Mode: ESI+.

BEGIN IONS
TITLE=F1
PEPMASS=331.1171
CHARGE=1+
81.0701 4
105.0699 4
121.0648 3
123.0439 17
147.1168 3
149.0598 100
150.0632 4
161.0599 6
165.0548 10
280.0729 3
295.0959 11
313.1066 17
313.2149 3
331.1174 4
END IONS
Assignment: Ion C18H19O6+, likely [M+H]+ of C18H18O6; structure open. Class: Furanoid lignans. tR 3.0 min.
Peak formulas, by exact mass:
m/z 331.1174 precursor
m/z 313.1066 C18H17O5+ (H2O lost)
m/z 295.0959 C18H15O4+ (2 H2O lost)
m/z 165.0548 C9H9O3+
m/z 161.0599 C10H9O2+
m/z 149.0598 C9H9O2+
m/z 123.0439 C7H7O2+
m/z 81.0701 C6H9+
Structure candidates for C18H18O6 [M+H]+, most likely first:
3,4-bis[(3,4-dihydroxyphenyl)methyl]oxolan-2-one, O=C1OCC(Cc2ccc(O)c(O)c2)C1Cc1ccc(O)c(O)c1 13%
O=C1OCC(Cc2cc(O)cc(O)c2)C1Cc1cc(O)cc(O)c1 (in silico) 6%
other 81%

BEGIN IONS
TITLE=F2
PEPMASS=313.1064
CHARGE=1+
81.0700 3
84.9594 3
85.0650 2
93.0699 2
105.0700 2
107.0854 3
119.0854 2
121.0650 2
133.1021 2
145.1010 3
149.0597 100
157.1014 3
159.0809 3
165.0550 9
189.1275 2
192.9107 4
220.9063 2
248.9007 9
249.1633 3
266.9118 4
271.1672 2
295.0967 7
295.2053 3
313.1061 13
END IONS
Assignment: The ion is C18H17O5+. tR 3.0 min.
Peak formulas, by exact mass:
m/z 313.1061 precursor
m/z 295.0967 C18H15O4+ (H2O lost)
m/z 165.0550 C9H9O3+
m/z 149.0597 C9H9O2+

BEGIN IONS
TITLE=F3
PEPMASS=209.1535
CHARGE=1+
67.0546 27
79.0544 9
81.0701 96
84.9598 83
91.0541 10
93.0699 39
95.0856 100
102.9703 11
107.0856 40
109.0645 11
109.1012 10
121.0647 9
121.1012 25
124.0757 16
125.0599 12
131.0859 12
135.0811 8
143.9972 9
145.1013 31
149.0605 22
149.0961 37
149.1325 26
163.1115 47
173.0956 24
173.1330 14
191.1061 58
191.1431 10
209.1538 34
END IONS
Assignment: The ion is C13H21O2+. tR 3.0 min.
Peak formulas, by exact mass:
m/z 209.1538 precursor
m/z 191.1431 C13H19O+ (H2O lost)
m/z 173.1330 C13H17+ (2 H2O lost)
m/z 163.1115 C11H15O+ (C2H6O lost)
m/z 149.1325 C11H17+ (C2H4O2 lost)
m/z 149.0961 C10H13O+ (C3H8O lost)
m/z 145.1013 C11H13+ (C2H8O2 lost)
m/z 135.0811 C9H11O+ (C4H10O lost)
m/z 131.0859 C10H11+ (C3H10O2 lost)
m/z 125.0599 C7H9O2+ (C6H12 lost)
m/z 121.1012 C9H13+ (C4H8O2 lost)
m/z 121.0647 C8H9O+ (C5H12O lost)
m/z 109.1012 C8H13+
m/z 109.0645 C7H9O+
m/z 107.0856 C8H11+
m/z 95.0856 C7H11+
m/z 93.0699 C7H9+
m/z 91.0541 C7H7+
m/z 81.0701 C6H9+
m/z 79.0544 C6H7+
m/z 67.0546 C5H7+

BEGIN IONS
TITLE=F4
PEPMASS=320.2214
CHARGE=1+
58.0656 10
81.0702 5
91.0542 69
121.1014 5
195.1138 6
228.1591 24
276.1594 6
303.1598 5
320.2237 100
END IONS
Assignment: The ion is C19H30NO3+. tR 3.0 min.
Peak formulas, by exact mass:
m/z 320.2237 precursor
m/z 276.1594 C16H22NO3+ (C3H8 lost)
m/z 228.1591 C12H22NO3+ (C7H8 lost)
m/z 121.1014 C9H13+
m/z 91.0542 C7H7+
m/z 81.0702 C6H9+
m/z 58.0656 C3H8N+

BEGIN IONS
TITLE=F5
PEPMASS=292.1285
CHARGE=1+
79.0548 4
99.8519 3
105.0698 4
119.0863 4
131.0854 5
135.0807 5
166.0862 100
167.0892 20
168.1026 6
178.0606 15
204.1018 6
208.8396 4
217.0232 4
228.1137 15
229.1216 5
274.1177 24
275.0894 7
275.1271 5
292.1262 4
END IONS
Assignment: Ion C14H18N3O4+, likely [M+H]+ of C14H17N3O4; structure open. tR 3.0 min.
Peak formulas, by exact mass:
m/z 292.1262 precursor
m/z 274.1177 C14H16N3O3+ (H2O lost)
m/z 228.1137 C13H14N3O+ (CH2O2 + H2O lost)
m/z 204.1018 C12H14NO2+ (C2H4N2O2 lost)
m/z 178.0606 C8H8N3O2+
m/z 168.1026 C9H14NO2+
m/z 166.0862 C9H12NO2+
m/z 135.0807 C9H11O+
m/z 131.0854 C10H11+
m/z 119.0863 C9H11+

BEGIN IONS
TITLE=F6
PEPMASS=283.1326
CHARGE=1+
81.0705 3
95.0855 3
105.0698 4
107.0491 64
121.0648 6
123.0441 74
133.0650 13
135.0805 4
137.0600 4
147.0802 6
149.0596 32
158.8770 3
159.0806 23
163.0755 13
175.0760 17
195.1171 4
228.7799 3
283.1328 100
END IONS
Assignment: The ion is C18H19O3+. tR 3.1 min.
Peak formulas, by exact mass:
m/z 283.1328 precursor
m/z 195.1171 C15H15+ (C3H4O3 lost)
m/z 175.0760 C11H11O2+
m/z 163.0755 C10H11O2+
m/z 159.0806 C11H11O+
m/z 149.0596 C9H9O2+
m/z 147.0802 C10H11O+
m/z 137.0600 C8H9O2+
m/z 135.0805 C9H11O+
m/z 133.0650 C9H9O+
m/z 123.0441 C7H7O2+
m/z 121.0648 C8H9O+
m/z 107.0491 C7H7O+
m/z 105.0698 C8H9+
m/z 95.0855 C7H11+
m/z 81.0705 C6H9+

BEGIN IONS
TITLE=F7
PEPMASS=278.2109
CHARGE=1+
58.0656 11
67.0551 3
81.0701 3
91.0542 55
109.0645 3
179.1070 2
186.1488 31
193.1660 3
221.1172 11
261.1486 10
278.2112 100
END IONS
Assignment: Ion C17H28NO2+, likely [M]+ of C17H28NO2; structure open. tR 3.1 min.
Peak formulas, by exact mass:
m/z 278.2112 precursor
m/z 186.1488 C10H20NO2+ (C7H8 lost)
m/z 179.1070 C11H15O2+ (C6H13N lost)
m/z 109.0645 C7H9O+
m/z 91.0542 C7H7+
m/z 81.0701 C6H9+
m/z 67.0551 C5H7+
m/z 58.0656 C3H8N+
Structure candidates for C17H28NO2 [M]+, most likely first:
C[N+](C)(CCCCCCCC(=O)O)Cc1ccccc1 (in silico) 20%
other 80%

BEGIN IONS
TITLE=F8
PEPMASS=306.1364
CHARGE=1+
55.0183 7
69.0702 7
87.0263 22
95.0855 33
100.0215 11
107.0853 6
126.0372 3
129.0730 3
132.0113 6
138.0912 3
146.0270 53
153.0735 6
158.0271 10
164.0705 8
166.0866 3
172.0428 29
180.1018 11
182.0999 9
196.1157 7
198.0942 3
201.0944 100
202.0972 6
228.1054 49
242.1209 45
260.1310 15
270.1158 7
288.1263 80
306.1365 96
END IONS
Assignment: Ion C13H24NO5S+, likely [M+H]+ of C13H23NO5S; structure open. Class: Carboxylic acids and derivatives. tR 3.1 min.
Peak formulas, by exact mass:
m/z 306.1365 precursor
m/z 288.1263 C13H22NO4S+ (H2O lost)
m/z 270.1158 C13H20NO3S+ (2 H2O lost)
m/z 260.1310 C12H22NO3S+ (CH2O2 lost)
m/z 242.1209 C12H20NO2S+ (CH2O2 + H2O lost)
m/z 228.1054 C11H18NO2S+ (C2H6O3 lost)
m/z 201.0944 C10H17O2S+
m/z 196.1157 C11H18NS+
m/z 182.0999 C10H16NS+
m/z 180.1018 C10H14NO2+
m/z 172.0428 C7H10NO2S+
m/z 164.0705 C9H10NO2+
m/z 158.0271 C6H8NO2S+
m/z 153.0735 C9H13S+
m/z 146.0270 C5H8NO2S+
m/z 132.0113 C4H6NO2S+
m/z 107.0853 C8H11+
m/z 100.0215 C4H6NS+
m/z 95.0855 C7H11+
m/z 87.0263 C4H7S+
m/z 69.0702 C5H9+
m/z 55.0183 C3H3O+

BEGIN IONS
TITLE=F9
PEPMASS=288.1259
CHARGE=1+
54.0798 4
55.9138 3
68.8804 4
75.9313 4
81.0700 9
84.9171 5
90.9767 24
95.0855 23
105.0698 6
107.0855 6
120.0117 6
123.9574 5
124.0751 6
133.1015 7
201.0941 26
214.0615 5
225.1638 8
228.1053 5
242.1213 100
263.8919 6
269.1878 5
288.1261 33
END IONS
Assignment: The ion is C13H22NO4S+. Class: Carboxylic acids and derivatives. tR 3.1 min.
Peak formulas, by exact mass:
m/z 288.1261 precursor
m/z 242.1213 C12H20NO2S+ (CH2O2 lost)
m/z 228.1053 C11H18NO2S+ (C2H4O2 lost)
m/z 201.0941 C10H17O2S+ (C3H5NO2 lost)
m/z 133.1015 C10H13+
m/z 124.0751 C7H10NO+
m/z 120.0117 C3H6NO2S+
m/z 107.0855 C8H11+
m/z 105.0698 C8H9+
m/z 95.0855 C7H11+
m/z 81.0700 C6H9+

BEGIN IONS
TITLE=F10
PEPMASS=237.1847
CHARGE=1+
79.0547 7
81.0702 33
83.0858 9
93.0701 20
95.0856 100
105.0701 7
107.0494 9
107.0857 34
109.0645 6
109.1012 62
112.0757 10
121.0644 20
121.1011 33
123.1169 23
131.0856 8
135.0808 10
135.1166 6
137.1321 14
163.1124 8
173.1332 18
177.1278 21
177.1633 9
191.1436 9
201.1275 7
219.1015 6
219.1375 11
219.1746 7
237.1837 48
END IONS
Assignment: The ion is C15H25O2+. tR 3.2 min.
Peak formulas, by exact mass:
m/z 237.1837 precursor
m/z 219.1746 C15H23O+ (H2O lost)
m/z 191.1436 C13H19O+ (C2H6O lost)
m/z 177.1633 C13H21+ (C2H4O2 lost)
m/z 177.1278 C12H17O+ (C3H8O lost)
m/z 173.1332 C13H17+ (C2H8O2 lost)
m/z 163.1124 C11H15O+ (C4H10O lost)
m/z 137.1321 C10H17+
m/z 135.1166 C10H15+
m/z 135.0808 C9H11O+
m/z 123.1169 C9H15+
m/z 121.1011 C9H13+
m/z 121.0644 C8H9O+
m/z 109.1012 C8H13+
m/z 109.0645 C7H9O+
m/z 107.0857 C8H11+
m/z 107.0494 C7H7O+
m/z 105.0701 C8H9+
m/z 95.0856 C7H11+
m/z 93.0701 C7H9+
m/z 83.0858 C6H11+
m/z 81.0702 C6H9+
m/z 79.0547 C6H7+
Structure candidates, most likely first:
farnesoic acid, CC(C)=CCCC(C)=CCCC(C)=CC(=O)O as [M+H]+ 7%
CC(=CC(=O)O)CCC1C(C)(C)CCCC1(C)O as [M+H-H2O]+ 3%
other 90%

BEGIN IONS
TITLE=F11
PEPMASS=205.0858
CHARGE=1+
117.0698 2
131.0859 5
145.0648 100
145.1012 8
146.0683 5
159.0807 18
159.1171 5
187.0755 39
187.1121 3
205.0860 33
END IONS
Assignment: The ion is C12H13O3+. tR 3.3 min.
Peak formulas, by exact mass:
m/z 205.0860 precursor
m/z 187.0755 C12H11O2+ (H2O lost)
m/z 159.0807 C11H11O+ (CH2O2 lost)
m/z 145.0648 C10H9O+ (C2H4O2 lost)
m/z 131.0859 C10H11+ (C2H2O3 lost)

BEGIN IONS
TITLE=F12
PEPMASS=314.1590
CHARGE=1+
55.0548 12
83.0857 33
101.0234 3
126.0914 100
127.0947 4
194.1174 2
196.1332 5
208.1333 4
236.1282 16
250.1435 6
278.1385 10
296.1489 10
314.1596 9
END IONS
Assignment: The ion is C15H24NO6+. Class: Carboxylic acids and derivatives. tR 3.3 min.
Peak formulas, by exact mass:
m/z 314.1596 precursor
m/z 296.1489 C15H22NO5+ (H2O lost)
m/z 278.1385 C15H20NO4+ (2 H2O lost)
m/z 250.1435 C14H20NO3+ (CH2O2 + H2O lost)
m/z 236.1282 C13H18NO3+ (C2H6O3 lost)
m/z 196.1332 C11H18NO2+
m/z 126.0914 C7H12NO+
m/z 83.0857 C6H11+
m/z 55.0548 C4H7+

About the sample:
Sample origin: Rattus norvegicus
MS platform: Q Exactive
Preparation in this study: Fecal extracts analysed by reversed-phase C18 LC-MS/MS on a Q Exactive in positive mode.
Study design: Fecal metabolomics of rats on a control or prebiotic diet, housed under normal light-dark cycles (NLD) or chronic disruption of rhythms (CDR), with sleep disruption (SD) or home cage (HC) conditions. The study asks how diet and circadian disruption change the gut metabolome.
Treatment: control diet
Material: feces
Setting: normal light-dark cycle
Study: ONR Primary - Rat - fecal
